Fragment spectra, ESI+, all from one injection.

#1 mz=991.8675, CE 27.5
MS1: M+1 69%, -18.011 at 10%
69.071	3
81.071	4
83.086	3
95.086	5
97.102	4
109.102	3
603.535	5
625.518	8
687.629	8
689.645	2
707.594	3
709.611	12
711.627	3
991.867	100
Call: Fragment formulas: 709.611 C45H82NaO4+, 625.518 C39H70NaO4+, 95.086 C7H11+. Tentative composition C63H116NaO6+. tR 24.4 min.

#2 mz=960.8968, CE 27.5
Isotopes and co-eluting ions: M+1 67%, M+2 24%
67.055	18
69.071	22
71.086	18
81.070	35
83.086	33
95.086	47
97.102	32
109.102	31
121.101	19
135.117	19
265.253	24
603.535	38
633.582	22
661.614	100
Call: [M+NH4]+ of TG 58:2, C61H114O6 (rule-based lipid annotation). Only the total of carbons and double bonds is known. tR 24.5 min.

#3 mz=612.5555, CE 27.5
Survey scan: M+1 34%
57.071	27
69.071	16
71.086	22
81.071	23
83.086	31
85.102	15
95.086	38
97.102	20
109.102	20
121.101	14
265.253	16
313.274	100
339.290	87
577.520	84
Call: Main product ions: 339.290 C21H39O3+, 313.274 C19H37O3+. diacylglycerol; DG 16:0_18:1; C37H70O5; [M+NH4]+. Chain lengths come from the fragments; sn-positions and double-bond positions are open. tR 24.5 min.

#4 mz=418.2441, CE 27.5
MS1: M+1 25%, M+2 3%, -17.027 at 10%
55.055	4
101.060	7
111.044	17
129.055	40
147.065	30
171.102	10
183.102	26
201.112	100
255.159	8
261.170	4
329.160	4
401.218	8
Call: Composition C20H36NO8+; not identified further. (p = 1.00). tR 24.4 min.

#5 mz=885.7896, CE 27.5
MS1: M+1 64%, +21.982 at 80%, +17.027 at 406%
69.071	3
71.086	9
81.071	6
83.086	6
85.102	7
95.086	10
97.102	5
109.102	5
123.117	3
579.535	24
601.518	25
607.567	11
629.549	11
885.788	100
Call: Tentative composition C55H106NaO6+. tR 24.6 min.

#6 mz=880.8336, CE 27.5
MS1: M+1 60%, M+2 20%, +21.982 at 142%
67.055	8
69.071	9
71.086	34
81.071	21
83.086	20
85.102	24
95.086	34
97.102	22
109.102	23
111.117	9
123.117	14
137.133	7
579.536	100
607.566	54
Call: Fragment formulas: 607.566 C39H75O4+, 579.536 C37H71O4+. Level 3: TG 52:0 | C55H106O6 | [M+NH4]+. tR 24.6 min.

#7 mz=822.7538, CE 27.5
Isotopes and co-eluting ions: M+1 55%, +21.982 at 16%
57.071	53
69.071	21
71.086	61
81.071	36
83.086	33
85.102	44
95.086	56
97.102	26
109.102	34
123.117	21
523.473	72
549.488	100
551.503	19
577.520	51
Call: Assigned ions: 577.520 C37H69O4+, 549.488 C35H65O4+, 523.473 C33H63O4+, 95.086 C7H11+, 71.086 C5H11+, 57.071 C4H9+. Level 3: TG 48:1 | C51H96O6 | [M+NH4]+. tR 24.6 min.

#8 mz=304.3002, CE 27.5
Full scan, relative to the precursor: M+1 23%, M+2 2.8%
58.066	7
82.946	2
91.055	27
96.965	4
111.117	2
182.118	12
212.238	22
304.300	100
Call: Benzododecinium, CCCCCCCCCCCC[N+](C)(C)Cc1ccccc1 or a close isomer (C21H38N, [M]+). Likely class: Benzene and substituted derivatives. (p = 0.99). tR 24.6 min.
Candidates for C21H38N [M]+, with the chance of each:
  Benzododecinium, CCCCCCCCCCCC[N+](C)(C)Cc1ccccc1 (0.99)
  not listed (0.01)

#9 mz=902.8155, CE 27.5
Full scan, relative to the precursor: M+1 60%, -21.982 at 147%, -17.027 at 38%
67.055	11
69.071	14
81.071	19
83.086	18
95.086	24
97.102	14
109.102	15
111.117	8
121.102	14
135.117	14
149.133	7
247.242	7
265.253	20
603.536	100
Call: Fragment formulas: 603.536 C39H71O4+, 265.253 C18H33O+, 109.102 C8H13+, 95.086 C7H11+, 83.086 C6H11+, 81.071 C6H9+. Likely formula C57H104O6 ([M+NH4]+, ion C57H108NO6+). Likely class: Glycerolipids. (p = 1.00). tR 24.5 min.

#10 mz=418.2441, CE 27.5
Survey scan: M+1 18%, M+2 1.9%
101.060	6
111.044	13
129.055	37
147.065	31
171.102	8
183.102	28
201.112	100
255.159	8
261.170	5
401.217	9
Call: Composition C20H36NO8+; not identified further. (p = 1.00). tR 24.6 min.

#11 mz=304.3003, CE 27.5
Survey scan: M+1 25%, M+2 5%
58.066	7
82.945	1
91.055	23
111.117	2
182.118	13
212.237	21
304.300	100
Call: Fragments: 212.237 C14H30N+, 91.055 C7H7+, 58.066 C3H8N+. Benzododecinium, CCCCCCCCCCCC[N+](C)(C)Cc1ccccc1 or a close isomer (C21H38N, [M]+). (p = 0.99). tR 24.4 min.
Candidates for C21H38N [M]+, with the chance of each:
  Benzododecinium, CCCCCCCCCCCC[N+](C)(C)Cc1ccccc1 (0.99)
  not listed (0.01)

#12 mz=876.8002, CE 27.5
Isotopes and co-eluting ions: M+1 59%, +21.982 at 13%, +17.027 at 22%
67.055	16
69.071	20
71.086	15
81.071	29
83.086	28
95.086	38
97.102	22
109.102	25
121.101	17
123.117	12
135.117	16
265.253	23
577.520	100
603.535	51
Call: triacylglycerol; TG 52:2; C55H102O6; [M+NH4]+. Sum composition; the individual chains are not resolved. tR 24.5 min.

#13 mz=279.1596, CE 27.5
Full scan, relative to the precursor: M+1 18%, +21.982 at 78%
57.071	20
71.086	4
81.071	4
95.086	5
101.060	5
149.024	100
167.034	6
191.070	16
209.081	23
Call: Assigned ions: 209.081 C11H13O4+, 191.070 C11H11O3+, 149.024 C8H5O3+, 57.071 C4H9+. Likely formula C16H22O4 ([M+H]+, ion C16H23O4+). (p = 0.97). tR 24.4 min.
Candidates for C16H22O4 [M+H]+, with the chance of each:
  2-O-pentan-2-yl 1-O-propyl benzene-1,2-dicarboxylate, CCCOC(=O)c1ccccc1C(=O)OC(C)CCC (0.06)
  Dibutyl phthalate, CCCCOC(=O)c1ccccc1C(=O)OCCCC (0.04)
  Diisobutyl phthalate, CC(C)COC(=O)c1ccccc1C(=O)OCC(C)C (0.03)
  not listed (0.87)

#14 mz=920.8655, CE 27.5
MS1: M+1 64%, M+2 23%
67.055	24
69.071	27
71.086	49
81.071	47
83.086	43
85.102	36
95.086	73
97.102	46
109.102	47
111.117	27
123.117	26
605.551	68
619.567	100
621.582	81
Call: Level 3: TG 55:1 | C58H110O6 | [M+NH4]+. tR 24.5 min.

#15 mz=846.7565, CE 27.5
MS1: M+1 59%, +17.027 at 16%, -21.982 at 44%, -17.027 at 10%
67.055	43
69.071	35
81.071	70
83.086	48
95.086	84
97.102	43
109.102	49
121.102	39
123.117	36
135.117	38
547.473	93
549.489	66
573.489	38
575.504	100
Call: Level 3: TG 50:3 | C53H96O6 | [M+NH4]+. tR 24.4 min.

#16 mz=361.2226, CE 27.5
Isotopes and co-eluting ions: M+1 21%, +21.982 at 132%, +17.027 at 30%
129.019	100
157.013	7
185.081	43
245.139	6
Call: Peaks explained: 185.081 C9H13O4+, 157.013 C6H5O5+, 129.019 C5H5O4+. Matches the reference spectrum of Tributyl citrate. Formula C18H32O7, ion [M+H]+, structure C(CCC)OC(=O)CC(O)(CC(=O)OCCCC)C(=O)OCCCC. tR 24.4 min.

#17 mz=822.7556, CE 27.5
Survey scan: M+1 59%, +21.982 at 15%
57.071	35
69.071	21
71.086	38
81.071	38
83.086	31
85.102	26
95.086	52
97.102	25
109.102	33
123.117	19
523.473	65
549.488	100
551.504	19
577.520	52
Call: Lipid: TG 48:1 (C51H96O6, [M+NH4]+). tR 24.4 min.

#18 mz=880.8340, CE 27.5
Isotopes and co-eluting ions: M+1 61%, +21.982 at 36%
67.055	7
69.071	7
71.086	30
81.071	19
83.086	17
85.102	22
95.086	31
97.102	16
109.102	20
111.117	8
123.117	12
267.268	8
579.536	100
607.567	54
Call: Assigned ions: 607.567 C39H75O4+, 579.536 C37H71O4+, 95.086 C7H11+. [M+NH4]+ of TG 52:0, C55H106O6 (rule-based lipid annotation). tR 24.4 min.

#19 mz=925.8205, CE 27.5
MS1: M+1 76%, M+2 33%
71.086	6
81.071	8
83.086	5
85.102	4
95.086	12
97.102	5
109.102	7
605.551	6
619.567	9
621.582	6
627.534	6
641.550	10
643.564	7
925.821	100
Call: Tentative composition C58H110NaO6+. tR 24.6 min.

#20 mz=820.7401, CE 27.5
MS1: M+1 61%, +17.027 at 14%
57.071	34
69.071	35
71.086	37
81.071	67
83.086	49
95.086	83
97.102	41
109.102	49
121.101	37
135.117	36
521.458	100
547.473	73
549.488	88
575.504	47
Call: triacylglycerol; TG 48:2; C51H94O6; [M+NH4]+. tR 24.6 min.

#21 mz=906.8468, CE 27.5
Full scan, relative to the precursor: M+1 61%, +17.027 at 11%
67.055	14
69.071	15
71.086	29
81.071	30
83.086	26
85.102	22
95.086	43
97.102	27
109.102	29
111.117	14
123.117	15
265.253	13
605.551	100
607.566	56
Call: Main product ions: 605.551 C39H73O4+, 95.086 C7H11+, 81.071 C6H9+. Level 3: TG 54:1 | C57H108O6 | [M+NH4]+. tR 24.5 min.

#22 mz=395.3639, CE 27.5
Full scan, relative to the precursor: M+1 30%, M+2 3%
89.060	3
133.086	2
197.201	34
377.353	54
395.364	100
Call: Tentative composition C24H47N2O2+. (p = 0.78). tR 24.6 min.

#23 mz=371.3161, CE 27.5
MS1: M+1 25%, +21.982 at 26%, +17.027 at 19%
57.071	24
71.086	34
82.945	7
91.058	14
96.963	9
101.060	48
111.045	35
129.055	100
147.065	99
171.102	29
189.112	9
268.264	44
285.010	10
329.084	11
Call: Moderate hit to Di(2-ethylhexyl) adipate, CCCCC(CC)COC(=O)CCCCC(=O)OCC(CC)CCCC; C22H42O4 as [M+H]+. The formula is firmer than the structure. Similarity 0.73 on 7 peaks. tR 24.6 min.

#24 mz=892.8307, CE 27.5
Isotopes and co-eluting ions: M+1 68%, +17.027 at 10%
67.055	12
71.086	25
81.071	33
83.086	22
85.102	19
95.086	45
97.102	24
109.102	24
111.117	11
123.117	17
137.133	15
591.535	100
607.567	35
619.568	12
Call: triacylglycerol; TG 53:1; C56H106O6; [M+NH4]+. tR 24.5 min.

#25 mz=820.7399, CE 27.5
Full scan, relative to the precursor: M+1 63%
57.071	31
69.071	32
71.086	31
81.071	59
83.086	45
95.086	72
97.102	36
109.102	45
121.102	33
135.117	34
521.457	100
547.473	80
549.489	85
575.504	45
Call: Fragment formulas: 549.489 C35H65O4+, 547.473 C35H63O4+, 521.457 C33H61O4+, 95.086 C7H11+, 83.086 C6H11+, 81.071 C6H9+. Level 3: TG 48:2 | C51H94O6 | [M+NH4]+. tR 24.4 min.

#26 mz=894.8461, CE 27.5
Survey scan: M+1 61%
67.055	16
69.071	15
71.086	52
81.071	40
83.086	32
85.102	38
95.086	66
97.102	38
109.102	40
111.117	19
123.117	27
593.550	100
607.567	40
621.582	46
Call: Lipid: TG 53:0 (C56H108O6, [M+NH4]+). tR 24.5 min.

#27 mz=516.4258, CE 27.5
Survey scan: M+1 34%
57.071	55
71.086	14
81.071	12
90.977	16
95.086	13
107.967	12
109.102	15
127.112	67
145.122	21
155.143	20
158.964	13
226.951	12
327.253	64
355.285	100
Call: Likely formula C29H54O6 ([M+NH4]+, ion C29H58NO6+). Likely class: Glycerolipids. (p = 0.98). tR 24.5 min.

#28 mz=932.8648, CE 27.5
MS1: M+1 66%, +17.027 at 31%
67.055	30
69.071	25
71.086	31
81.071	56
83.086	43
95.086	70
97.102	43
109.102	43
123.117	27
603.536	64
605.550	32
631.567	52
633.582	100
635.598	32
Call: Lipid: TG 56:2 (C59H110O6, [M+NH4]+). tR 24.4 min.

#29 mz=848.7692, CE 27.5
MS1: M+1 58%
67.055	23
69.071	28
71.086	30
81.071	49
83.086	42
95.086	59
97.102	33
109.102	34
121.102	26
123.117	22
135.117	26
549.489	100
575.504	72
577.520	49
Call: Lipid: TG 50:2 (C53H98O6, [M+NH4]+). tR 24.5 min.

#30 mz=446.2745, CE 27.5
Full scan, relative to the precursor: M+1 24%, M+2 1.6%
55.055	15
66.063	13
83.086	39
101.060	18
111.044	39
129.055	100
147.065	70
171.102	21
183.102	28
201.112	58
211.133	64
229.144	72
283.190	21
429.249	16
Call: Likely formula C22H36O8 ([M+NH4]+, ion C22H40NO8+). (p = 0.92). tR 24.5 min.
Candidates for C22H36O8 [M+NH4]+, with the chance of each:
  O=C1CCCCC(=O)OCCCCOC(=O)CCCCC(=O)OCCCCCCO1 (in silico) (0.09)
  CC1(C)COC(=O)CCCCC(=O)OCC(C)(C)COC(=O)CCCCC(=O)OC1 (0.04)
  O=C1CCCCCCC(=O)OCCCCOC(=O)CCCCC(=O)OCCCCO1 (in silico) (0.03)
  not listed (0.84)

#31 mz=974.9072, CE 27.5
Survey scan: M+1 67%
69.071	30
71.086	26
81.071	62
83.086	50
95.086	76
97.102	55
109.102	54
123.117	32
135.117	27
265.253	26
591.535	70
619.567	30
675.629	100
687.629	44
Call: Likely formula C62H116O6 ([M+NH4]+, ion C62H120NO6+). (p = 0.99). tR 24.5 min.

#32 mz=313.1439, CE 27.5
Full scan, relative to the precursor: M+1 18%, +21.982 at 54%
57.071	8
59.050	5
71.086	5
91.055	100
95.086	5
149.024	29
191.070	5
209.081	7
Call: Benzyl butyl phthalate, CCCCOC(=O)c1ccccc1C(=O)OCc1ccccc1 or a close isomer (C19H20O4, [M+H]+). Likely class: Benzene and substituted derivatives. (p = 0.91). tR 24.4 min.
Candidates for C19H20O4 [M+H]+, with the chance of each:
  Benzyl butyl phthalate, CCCCOC(=O)c1ccccc1C(=O)OCc1ccccc1 (0.91)
  not listed (0.09)

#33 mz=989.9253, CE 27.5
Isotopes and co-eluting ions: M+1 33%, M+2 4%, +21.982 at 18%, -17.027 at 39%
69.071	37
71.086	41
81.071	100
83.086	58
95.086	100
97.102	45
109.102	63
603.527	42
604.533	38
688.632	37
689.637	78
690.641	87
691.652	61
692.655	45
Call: Composition C62H121N2O6+; not identified further. Another ion of the same compound would help confirm this. (p = 0.96). tR 24.5 min.

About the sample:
Source: Homo sapiens
MS platform: Thermo Q Exactive Orbitrap
Study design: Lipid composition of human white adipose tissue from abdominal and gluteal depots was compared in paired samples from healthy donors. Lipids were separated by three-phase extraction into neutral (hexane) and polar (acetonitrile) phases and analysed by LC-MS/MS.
Clinical group: healthy
Material: adipose tissue
Extract: hexane phase (neutral lipids)
This injection: extraction phase: HEX; sample source: Gluteal WAT
Data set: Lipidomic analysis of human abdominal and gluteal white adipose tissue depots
